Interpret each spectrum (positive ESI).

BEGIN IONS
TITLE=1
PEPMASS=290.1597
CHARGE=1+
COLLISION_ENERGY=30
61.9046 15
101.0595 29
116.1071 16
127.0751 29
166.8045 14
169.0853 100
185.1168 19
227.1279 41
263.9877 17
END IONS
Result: C13H24NO6+; most likely C13H20O6 as [M+NH4]+. No structure assigned. (p = 0.82). tR 1.5 min.
Fragment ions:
  m/z 227.1279 C12H19O4+ (loss of CH5NO2)
  m/z 185.1168 C10H17O3+ (loss of C3H7NO3)
  m/z 169.0853 C9H13O3+ (loss of C4H11NO3)
  m/z 127.0751 C7H11O2+ (loss of C6H13NO4)
  m/z 101.0595 C5H9O2+ (loss of C8H15NO4)

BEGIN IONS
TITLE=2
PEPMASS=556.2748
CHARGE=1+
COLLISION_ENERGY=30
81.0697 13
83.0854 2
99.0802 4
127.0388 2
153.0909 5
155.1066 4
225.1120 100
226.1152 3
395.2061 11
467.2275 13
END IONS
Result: C27H42NO11+; most likely C27H38O11 as [M+NH4]+. No structure assigned. Class: Carboxylic acids and derivatives. (p = 0.86). tR 1.5 min.
Structure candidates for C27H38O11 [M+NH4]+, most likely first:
  46% C=CC(=O)OCC(CC)(COCCC(=O)OCC(CC)(COC(=O)C=C)COC(=O)C=C)COC(=O)C=C
  4% C=CC(=O)OCCC(=O)OCC(CC)(COCC(CC)(COC(=O)C=C)COC(=O)C=C)COC(=O)C=C (in silico)
  50% other
Fragment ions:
  m/z 467.2275 C24H35O9+ (loss of C3H7NO2)
  m/z 395.2061 C21H31O7+ (loss of C6H11NO4)
  m/z 225.1120 C12H17O4+
  m/z 155.1066 C9H15O2+
  m/z 153.0909 C9H13O2+
  m/z 99.0802 C6H11O+
  m/z 81.0697 C6H9+

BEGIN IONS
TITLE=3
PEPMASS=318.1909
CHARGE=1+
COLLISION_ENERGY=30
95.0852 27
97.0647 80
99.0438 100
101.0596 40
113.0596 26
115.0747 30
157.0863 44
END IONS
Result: C15H28NO6+; most likely C15H24O6 as [M+NH4]+. No structure assigned. (p = 0.92). tR 1.5 min.
Fragment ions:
  m/z 157.0863 C8H13O3+ (loss of C7H15NO3)
  m/z 115.0747 C6H11O2+
  m/z 113.0596 C6H9O2+
  m/z 101.0596 C5H9O2+
  m/z 99.0438 C5H7O2+
  m/z 97.0647 C6H9O+
  m/z 95.0852 C7H11+

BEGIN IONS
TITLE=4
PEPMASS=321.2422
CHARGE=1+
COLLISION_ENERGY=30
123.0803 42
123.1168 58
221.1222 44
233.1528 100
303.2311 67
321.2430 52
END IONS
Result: Ion formula C20H33O3+; adduct and structure open. (p = 0.99). tR 1.6 min.
Structure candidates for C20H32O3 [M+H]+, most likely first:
  15% CC1CCC2C(C)(C)CCCC2(C)C1(O)CCC1=CCOC1=O
  6% 6-Oxocativic acid, CC1=CC(=O)C2C(C)(C)CCCC2(C)C1CCC(C)CC(=O)O
  5% CC1CCC2C(C)(C)CCCC2(C)C1(O)CCC1=CC(=O)OC1
  74% other
Fragment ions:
  m/z 321.2430 C20H33O3+ (precursor)
  m/z 303.2311 C20H31O2+ (loss of H2O)
  m/z 233.1528 C15H21O2+ (loss of C5H12O)
  m/z 123.1168 C9H15+ (loss of C11H18O3)
  m/z 123.0803 C8H11O+ (loss of C12H22O2)

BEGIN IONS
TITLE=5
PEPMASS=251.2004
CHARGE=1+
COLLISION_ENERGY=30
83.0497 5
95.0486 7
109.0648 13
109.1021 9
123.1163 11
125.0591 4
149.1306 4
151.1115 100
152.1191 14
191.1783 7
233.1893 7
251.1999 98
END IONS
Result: Ion formula C16H27O2+; adduct and structure open. (p = 0.99). tR 1.6 min.
Fragment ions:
  m/z 251.1999 C16H27O2+ (precursor)
  m/z 233.1893 C16H25O+ (loss of H2O)
  m/z 191.1783 C14H23+ (loss of C2H4O2)
  m/z 151.1115 C10H15O+ (loss of C6H12O)
  m/z 125.0591 C7H9O2+ (loss of C9H18)
  m/z 123.1163 C9H15+ (loss of C7H12O2)
  m/z 109.0648 C7H9O+ (loss of C9H18O)
  m/z 95.0486 C6H7O+ (loss of C10H20O)
  m/z 83.0497 C5H7O+ (loss of C11H20O)

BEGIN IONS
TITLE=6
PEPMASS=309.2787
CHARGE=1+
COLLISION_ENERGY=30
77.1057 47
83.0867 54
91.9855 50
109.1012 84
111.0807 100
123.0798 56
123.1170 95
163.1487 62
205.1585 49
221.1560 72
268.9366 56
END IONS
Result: Ion formula C20H37O2+; adduct and structure open. (p = 0.93). tR 1.7 min.
Structure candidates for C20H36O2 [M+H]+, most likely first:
  26% peregrinol, CC(=CCO)CCC1(O)C(C)CCC2C(C)(C)CCCC21C
  74% other
Fragment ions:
  m/z 163.1487 C12H19+ (loss of C8H18O2)
  m/z 123.1170 C9H15+ (loss of C11H22O2)
  m/z 123.0798 C8H11O+ (loss of C12H26O)
  m/z 111.0807 C7H11O+ (loss of C13H26O)
  m/z 109.1012 C8H13+

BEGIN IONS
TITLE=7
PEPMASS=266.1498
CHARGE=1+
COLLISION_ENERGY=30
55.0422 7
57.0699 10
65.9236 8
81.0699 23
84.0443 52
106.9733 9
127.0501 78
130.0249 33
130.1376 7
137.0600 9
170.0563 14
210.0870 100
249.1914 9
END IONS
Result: C13H20N3O3+; most likely C13H19N3O3 as [M+H]+. No structure assigned. (p = 0.77). tR 1.7 min.
Structure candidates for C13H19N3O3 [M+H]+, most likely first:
  10% C=CCn1c(=O)n(CC=C)c(=O)n(C(C)(C)C)c1=O (in silico)
  4% 1-butyl-3,5-bis(prop-2-enyl)-1,3,5-triazinane-2,4,6-trione, C=CCn1c(=O)n(CC=C)c(=O)n(CCCC)c1=O
  86% other
Fragment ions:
  m/z 210.0870 C9H12N3O3+ (loss of C4H8)
  m/z 170.0563 C6H8N3O3+ (loss of C7H12)
  m/z 137.0600 C8H9O2+ (loss of C5H11N3O)
  m/z 130.0249 C3H4N3O3+ (loss of C10H16)
  m/z 127.0501 C5H7N2O2+ (loss of C8H13NO)
  m/z 84.0443 C4H6NO+ (loss of C9H14N2O2)
  m/z 81.0699 C6H9+ (loss of C7H11N3O3)
  m/z 57.0699 C4H9+

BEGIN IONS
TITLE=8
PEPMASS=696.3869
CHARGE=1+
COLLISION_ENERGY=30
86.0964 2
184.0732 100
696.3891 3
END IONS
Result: No confident match or formula. tR 1.7 min.

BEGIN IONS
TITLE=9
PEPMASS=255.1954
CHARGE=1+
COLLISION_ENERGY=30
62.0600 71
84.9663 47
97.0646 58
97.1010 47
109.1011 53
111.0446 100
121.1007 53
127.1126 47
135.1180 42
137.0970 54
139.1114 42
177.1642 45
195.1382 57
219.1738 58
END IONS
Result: Ion formula C15H27O3+; adduct and structure open. (p = 0.98). tR 1.7 min.
Fragment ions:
  m/z 219.1738 C15H23O+ (loss of 2 H2O)
  m/z 195.1382 C12H19O2+ (loss of C3H8O)
  m/z 177.1642 C13H21+ (loss of C2H6O3)
  m/z 139.1114 C9H15O+ (loss of C6H12O2)
  m/z 121.1007 C9H13+ (loss of C6H14O3)
  m/z 111.0446 C6H7O2+ (loss of C9H20O)
  m/z 109.1011 C8H13+ (loss of C7H14O3)
  m/z 97.1010 C7H13+ (loss of C8H14O3)
  m/z 97.0646 C6H9O+ (loss of C9H18O2)

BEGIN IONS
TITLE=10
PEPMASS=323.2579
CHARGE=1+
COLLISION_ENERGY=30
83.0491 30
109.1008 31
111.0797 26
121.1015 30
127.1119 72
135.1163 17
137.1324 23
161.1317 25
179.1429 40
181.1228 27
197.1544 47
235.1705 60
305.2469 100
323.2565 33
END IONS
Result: Ion formula C20H35O3+; adduct and structure open. (p = 1.00). tR 1.7 min.
Fragment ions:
  m/z 323.2565 C20H35O3+ (precursor)
  m/z 305.2469 C20H33O2+ (loss of H2O)
  m/z 181.1228 C11H17O2+ (loss of C9H18O)
  m/z 179.1429 C12H19O+ (loss of C8H16O2)
  m/z 161.1317 C12H17+ (loss of C8H18O3)
  m/z 137.1324 C10H17+ (loss of C10H18O3)
  m/z 135.1163 C10H15+ (loss of C10H20O3)
  m/z 127.1119 C8H15O+ (loss of C12H20O2)
  m/z 121.1015 C9H13+
  m/z 111.0797 C7H11O+
  m/z 109.1008 C8H13+
  m/z 83.0491 C5H7O+

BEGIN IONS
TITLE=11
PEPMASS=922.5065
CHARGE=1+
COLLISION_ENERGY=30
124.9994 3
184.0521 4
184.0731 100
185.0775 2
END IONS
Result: No confident match or formula. tR 1.8 min.

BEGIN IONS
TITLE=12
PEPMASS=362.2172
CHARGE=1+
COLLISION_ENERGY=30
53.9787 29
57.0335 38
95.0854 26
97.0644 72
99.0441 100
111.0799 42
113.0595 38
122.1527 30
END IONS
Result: Ion formula probably C17H32NO7+. (p = 0.80). tR 1.8 min.
Fragment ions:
  m/z 113.0595 C6H9O2+
  m/z 111.0799 C7H11O+
  m/z 99.0441 C5H7O2+
  m/z 97.0644 C6H9O+
  m/z 95.0854 C7H11+
  m/z 57.0335 C3H5O+

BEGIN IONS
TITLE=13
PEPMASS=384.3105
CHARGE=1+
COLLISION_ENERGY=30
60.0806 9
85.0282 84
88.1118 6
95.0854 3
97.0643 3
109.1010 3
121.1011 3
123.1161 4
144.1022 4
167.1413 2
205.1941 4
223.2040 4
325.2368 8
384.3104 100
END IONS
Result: [M+H]+ of CAR 15:1, C22H41NO4 (rule-based lipid annotation). tR 1.8 min.
Fragment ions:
  m/z 384.3104 C22H42NO4+ (precursor)
  m/z 325.2368 C19H33O4+ (loss of C3H9N)
  m/z 205.1941 C15H25+ (loss of C7H17NO4)
  m/z 144.1022 C7H14NO2+
  m/z 123.1161 C9H15+
  m/z 95.0854 C7H11+
  m/z 88.1118 C5H14N+
  m/z 85.0282 C4H5O2+
  m/z 60.0806 C3H10N+

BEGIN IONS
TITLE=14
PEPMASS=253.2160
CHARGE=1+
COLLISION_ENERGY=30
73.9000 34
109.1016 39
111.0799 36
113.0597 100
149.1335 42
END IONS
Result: Ion formula C16H29O2+; adduct and structure open. (p = 0.95). tR 1.8 min.
Fragment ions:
  m/z 113.0597 C6H9O2+ (loss of C10H20)
  m/z 111.0799 C7H11O+ (loss of C9H18O)
  m/z 109.1016 C8H13+ (loss of C8H16O2)

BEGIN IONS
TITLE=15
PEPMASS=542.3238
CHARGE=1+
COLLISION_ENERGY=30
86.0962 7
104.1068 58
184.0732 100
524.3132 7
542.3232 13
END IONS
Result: Lipid: LPC 20:5 (C28H48NO7P, [M+H]+). tR 1.8 min.
Fragment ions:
  m/z 542.3232 C28H49NO7P+ (precursor)
  m/z 524.3132 C28H47NO6P+ (loss of H2O)
  m/z 184.0732 C5H15NO4P+
  m/z 104.1068 C5H14NO+
  m/z 86.0962 C5H12N+

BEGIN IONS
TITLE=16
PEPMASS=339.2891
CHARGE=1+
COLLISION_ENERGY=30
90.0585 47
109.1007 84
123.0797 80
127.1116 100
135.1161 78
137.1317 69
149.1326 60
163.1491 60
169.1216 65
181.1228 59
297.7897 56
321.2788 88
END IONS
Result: C21H39O3+; most likely C21H38O3 as [M+H]+. No structure assigned. (p = 0.92). tR 1.8 min.
Structure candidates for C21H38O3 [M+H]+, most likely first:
  17% COC(=O)CC(C)CCC1C(C)(O)CCC2C(C)(C)CCCC21C
  9% CC(CCOC=O)CCC1C(C)(O)CCC2C(C)(C)CCCC21C
  5% COC(=O)CC(C)CCC1(C)C(C)CCC2(C)C1CCCC2(C)O
  5% COCOC=C(C)CCC1C(C)(O)CCC2C(C)(C)CCCC21C
  64% other
Fragment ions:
  m/z 321.2788 C21H37O2+ (loss of H2O)
  m/z 181.1228 C11H17O2+ (loss of C10H22O)
  m/z 169.1216 C10H17O2+ (loss of C11H22O)
  m/z 149.1326 C11H17+ (loss of C10H22O3)
  m/z 137.1317 C10H17+
  m/z 135.1161 C10H15+
  m/z 127.1116 C8H15O+
  m/z 123.0797 C8H11O+
  m/z 109.1007 C8H13+

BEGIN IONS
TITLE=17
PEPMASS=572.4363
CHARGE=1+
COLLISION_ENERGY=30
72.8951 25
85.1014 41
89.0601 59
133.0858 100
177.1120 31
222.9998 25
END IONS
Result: C28H62NO10+; most likely C28H58O10 as [M+NH4]+. No structure assigned. (p = 0.93). tR 1.8 min.
Structure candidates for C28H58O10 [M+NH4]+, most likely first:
  13% CCCCCCCCCCOCCOCCOCCOCCOCCOCCOCCOCCOCCO
  5% CCCCCCC(CCC)OCCOCCOCCOCCOCCOCCOCCOCCOCCO
  4% CCCCCCCCC(C)OCCOCCOCCOCCOCCOCCOCCOCCOCCO (in silico)
  78% other
Fragment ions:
  m/z 177.1120 C8H17O4+
  m/z 133.0858 C6H13O3+
  m/z 89.0601 C4H9O2+
  m/z 85.1014 C6H13+

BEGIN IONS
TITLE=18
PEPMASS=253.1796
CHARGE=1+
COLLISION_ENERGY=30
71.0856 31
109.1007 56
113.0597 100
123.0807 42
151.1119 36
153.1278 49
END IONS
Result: Ion formula C15H25O3+; adduct and structure open. (p = 0.99). tR 1.8 min.
Fragment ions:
  m/z 153.1278 C10H17O+ (loss of C5H8O2)
  m/z 151.1119 C10H15O+ (loss of C5H10O2)
  m/z 123.0807 C8H11O+ (loss of C7H14O2)
  m/z 113.0597 C6H9O2+ (loss of C9H16O)
  m/z 109.1007 C8H13+ (loss of C7H12O3)
  m/z 71.0856 C5H11+ (loss of C10H14O3)

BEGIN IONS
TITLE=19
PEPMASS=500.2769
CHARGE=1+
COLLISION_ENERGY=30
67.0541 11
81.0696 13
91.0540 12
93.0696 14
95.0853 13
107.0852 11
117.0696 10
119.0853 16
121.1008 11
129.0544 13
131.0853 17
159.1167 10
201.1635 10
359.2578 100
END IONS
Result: Level 3: LPE 20:5 | C25H42NO7P | [M+H]+. tR 1.8 min.
Fragment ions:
  m/z 359.2578 C23H35O3+ (loss of C2H8NO4P)
  m/z 201.1635 C15H21+
  m/z 159.1167 C12H15+
  m/z 131.0853 C10H11+
  m/z 129.0544 C6H9O3+
  m/z 121.1008 C9H13+
  m/z 119.0853 C9H11+
  m/z 117.0696 C9H9+
  m/z 107.0852 C8H11+
  m/z 95.0853 C7H11+
  m/z 93.0696 C7H9+
  m/z 91.0540 C7H7+
  m/z 81.0696 C6H9+
  m/z 67.0541 C5H7+

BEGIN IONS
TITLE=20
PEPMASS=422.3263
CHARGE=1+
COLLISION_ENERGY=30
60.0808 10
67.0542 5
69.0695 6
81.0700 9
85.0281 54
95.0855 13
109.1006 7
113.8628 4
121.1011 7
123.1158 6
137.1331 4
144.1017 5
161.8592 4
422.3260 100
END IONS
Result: Ion formula C25H44NO4+; adduct and structure open. (p = 1.00). tR 1.8 min.
Fragment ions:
  m/z 422.3260 C25H44NO4+ (precursor)
  m/z 144.1017 C7H14NO2+
  m/z 137.1331 C10H17+
  m/z 123.1158 C9H15+
  m/z 121.1011 C9H13+
  m/z 109.1006 C8H13+
  m/z 95.0855 C7H11+
  m/z 85.0281 C4H5O2+
  m/z 81.0700 C6H9+
  m/z 69.0695 C5H9+
  m/z 67.0542 C5H7+
  m/z 60.0808 C3H10N+

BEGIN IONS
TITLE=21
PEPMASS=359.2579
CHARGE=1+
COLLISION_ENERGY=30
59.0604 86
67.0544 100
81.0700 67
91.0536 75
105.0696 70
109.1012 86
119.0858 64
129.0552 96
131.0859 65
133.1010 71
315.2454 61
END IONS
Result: Ion formula C23H35O3+; adduct and structure open. (p = 0.99). tR 1.9 min.
Fragment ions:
  m/z 133.1010 C10H13+
  m/z 131.0859 C10H11+
  m/z 129.0552 C6H9O3+
  m/z 119.0858 C9H11+
  m/z 109.1012 C8H13+
  m/z 105.0696 C8H9+
  m/z 91.0536 C7H7+
  m/z 81.0700 C6H9+
  m/z 67.0544 C5H7+

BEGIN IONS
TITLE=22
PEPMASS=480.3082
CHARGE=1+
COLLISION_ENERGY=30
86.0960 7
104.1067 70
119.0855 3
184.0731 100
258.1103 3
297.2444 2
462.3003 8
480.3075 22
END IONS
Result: Level 3: LPC 15:1 | C23H46NO7P | [M+H]+. tR 1.9 min.
Fragment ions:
  m/z 480.3075 C23H47NO7P+ (precursor)
  m/z 184.0731 C5H15NO4P+
  m/z 104.1067 C5H14NO+
  m/z 86.0960 C5H12N+

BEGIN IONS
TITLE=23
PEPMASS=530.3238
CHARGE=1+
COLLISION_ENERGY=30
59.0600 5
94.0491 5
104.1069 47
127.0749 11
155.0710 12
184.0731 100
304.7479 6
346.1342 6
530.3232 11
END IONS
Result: [M+H]+ of LPC 19:4, C27H48NO7P (rule-based lipid annotation). tR 1.9 min.
Fragment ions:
  m/z 530.3232 C27H49NO7P+ (precursor)
  m/z 184.0731 C5H15NO4P+
  m/z 127.0749 C7H11O2+
  m/z 104.1069 C5H14NO+
  m/z 94.0491 C2H8NO3+

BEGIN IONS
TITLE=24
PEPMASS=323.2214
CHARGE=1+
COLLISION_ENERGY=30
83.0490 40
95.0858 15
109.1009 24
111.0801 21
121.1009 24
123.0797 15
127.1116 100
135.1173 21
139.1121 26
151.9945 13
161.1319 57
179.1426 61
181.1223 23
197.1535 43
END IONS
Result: Ion formula C19H31O4+; adduct and structure open. (p = 0.92). tR 1.9 min.
Fragment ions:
  m/z 197.1535 C12H21O2+ (loss of C7H10O2)
  m/z 181.1223 C11H17O2+ (loss of C8H14O2)
  m/z 179.1426 C12H19O+ (loss of C7H12O3)
  m/z 161.1319 C12H17+ (loss of C7H14O4)
  m/z 139.1121 C9H15O+ (loss of C10H16O3)
  m/z 135.1173 C10H15+ (loss of C9H16O4)
  m/z 127.1116 C8H15O+ (loss of C11H16O3)
  m/z 123.0797 C8H11O+
  m/z 121.1009 C9H13+
  m/z 111.0801 C7H11O+
  m/z 109.1009 C8H13+
  m/z 95.0858 C7H11+
  m/z 83.0490 C5H7O+

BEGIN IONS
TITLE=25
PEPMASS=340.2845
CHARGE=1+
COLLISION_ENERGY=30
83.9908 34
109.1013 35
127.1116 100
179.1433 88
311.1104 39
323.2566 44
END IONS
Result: Ion formula C20H38NO3+; adduct and structure open. (p = 0.97). tR 1.9 min.
Fragment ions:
  m/z 323.2566 C20H35O3+ (loss of NH3)
  m/z 179.1433 C12H19O+ (loss of C8H19NO2)
  m/z 127.1116 C8H15O+
  m/z 109.1013 C8H13+

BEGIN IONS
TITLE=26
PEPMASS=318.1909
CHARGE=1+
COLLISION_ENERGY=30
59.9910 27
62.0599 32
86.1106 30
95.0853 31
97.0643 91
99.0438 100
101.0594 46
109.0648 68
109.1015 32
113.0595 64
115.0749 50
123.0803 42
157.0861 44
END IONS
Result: Ion formula C15H28NO6+; adduct and structure open. (p = 0.98). tR 1.9 min.
Fragment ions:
  m/z 157.0861 C8H13O3+ (loss of C7H15NO3)
  m/z 123.0803 C8H11O+ (loss of C7H17NO5)
  m/z 115.0749 C6H11O2+
  m/z 113.0595 C6H9O2+
  m/z 109.1015 C8H13+
  m/z 109.0648 C7H9O+
  m/z 101.0594 C5H9O2+
  m/z 99.0438 C5H7O2+
  m/z 97.0643 C6H9O+
  m/z 95.0853 C7H11+

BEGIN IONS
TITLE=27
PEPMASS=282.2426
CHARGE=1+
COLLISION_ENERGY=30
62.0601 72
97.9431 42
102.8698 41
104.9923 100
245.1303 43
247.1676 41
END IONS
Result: [M+H]+ of NAE 15:2, C17H31NO2 (rule-based lipid annotation). tR 2.0 min.
Fragment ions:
  m/z 62.0601 C2H8NO+

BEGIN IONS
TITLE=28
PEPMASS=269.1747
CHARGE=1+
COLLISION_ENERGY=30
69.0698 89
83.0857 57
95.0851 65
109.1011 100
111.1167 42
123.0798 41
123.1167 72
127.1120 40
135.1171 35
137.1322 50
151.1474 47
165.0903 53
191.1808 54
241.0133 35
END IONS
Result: Ion formula C15H25O4+; adduct and structure open. (p = 0.99). tR 2.0 min.
Fragment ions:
  m/z 165.0903 C10H13O2+ (loss of C5H12O2)
  m/z 151.1474 C11H19+ (loss of C4H6O4)
  m/z 137.1322 C10H17+ (loss of C5H8O4)
  m/z 135.1171 C10H15+ (loss of C5H10O4)
  m/z 127.1120 C8H15O+ (loss of C7H10O3)
  m/z 123.1167 C9H15+ (loss of C6H10O4)
  m/z 123.0798 C8H11O+ (loss of C7H14O3)
  m/z 111.1167 C8H15+ (loss of C7H10O4)
  m/z 109.1011 C8H13+ (loss of C7H12O4)
  m/z 95.0851 C7H11+ (loss of C8H14O4)
  m/z 83.0857 C6H11+ (loss of C9H14O4)
  m/z 69.0698 C5H9+

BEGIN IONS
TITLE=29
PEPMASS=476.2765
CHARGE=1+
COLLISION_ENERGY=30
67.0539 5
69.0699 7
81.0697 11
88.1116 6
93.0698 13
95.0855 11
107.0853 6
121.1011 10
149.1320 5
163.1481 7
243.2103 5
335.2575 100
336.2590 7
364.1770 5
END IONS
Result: Lipid: LPE 18:3 (C23H42NO7P, [M+H]+). tR 2.0 min.
Fragment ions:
  m/z 335.2575 C21H35O3+ (loss of C2H8NO4P)
  m/z 243.2103 C18H27+
  m/z 163.1481 C12H19+
  m/z 149.1320 C11H17+
  m/z 121.1011 C9H13+
  m/z 107.0853 C8H11+
  m/z 95.0855 C7H11+
  m/z 93.0698 C7H9+
  m/z 88.1116 C5H14N+
  m/z 81.0697 C6H9+
  m/z 69.0699 C5H9+
  m/z 67.0539 C5H7+

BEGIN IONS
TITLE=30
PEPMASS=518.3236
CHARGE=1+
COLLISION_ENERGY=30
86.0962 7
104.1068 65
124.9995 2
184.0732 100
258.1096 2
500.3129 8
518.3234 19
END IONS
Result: Fragments are those of a lysophosphatidylcholine. Mass fits LPC 18:3, C26H48NO7P, as [M+H]+. Double-bond position and branching are not determined. tR 2.0 min.
Fragment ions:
  m/z 518.3234 C26H49NO7P+ (precursor)
  m/z 500.3129 C26H47NO6P+ (loss of H2O)
  m/z 184.0732 C5H15NO4P+
  m/z 104.1068 C5H14NO+
  m/z 86.0962 C5H12N+

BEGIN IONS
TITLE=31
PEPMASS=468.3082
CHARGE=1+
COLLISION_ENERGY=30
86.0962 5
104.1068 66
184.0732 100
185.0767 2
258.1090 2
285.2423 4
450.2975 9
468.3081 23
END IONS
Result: LPC 14:0, C22H46NO7P, [M+H]+; lysophosphatidylcholine by its class-specific fragments. tR 2.0 min.
Fragment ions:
  m/z 468.3081 C22H47NO7P+ (precursor)
  m/z 450.2975 C22H45NO6P+ (loss of H2O)
  m/z 285.2423 C17H33O3+ (loss of C5H14NO4P)
  m/z 184.0732 C5H15NO4P+
  m/z 104.1068 C5H14NO+
  m/z 86.0962 C5H12N+

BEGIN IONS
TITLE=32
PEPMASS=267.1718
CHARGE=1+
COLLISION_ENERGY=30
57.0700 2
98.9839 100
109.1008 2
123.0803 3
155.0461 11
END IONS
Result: [M+H]+ of C12H27O4P: Tributyl phosphate, CCCCOP(=O)(OCCCC)OCCCC. (p = 0.90). tR 2.0 min.
Structure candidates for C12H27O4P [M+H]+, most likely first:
  90% Tributyl phosphate, CCCCOP(=O)(OCCCC)OCCCC
  10% other
Fragment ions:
  m/z 155.0461 C4H12O4P+ (loss of C8H16)
  m/z 98.9839 H4O4P+ (loss of C12H24)

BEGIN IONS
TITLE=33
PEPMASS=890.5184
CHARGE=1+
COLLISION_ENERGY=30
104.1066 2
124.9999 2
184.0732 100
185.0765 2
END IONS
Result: Not annotated. tR 2.0 min.

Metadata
Species: Caenorhabditis elegans
MS platform: Thermo Orbitrap ID-X Tribrid
Run details: genotype: wild type; medium: NGM plates with OP50, 51 mM NaCl; time: day 1 adult; method: positive mode lipidomics, C18; material: whole worms (day 1 adults); sample source: C.Elegans tissue
Study: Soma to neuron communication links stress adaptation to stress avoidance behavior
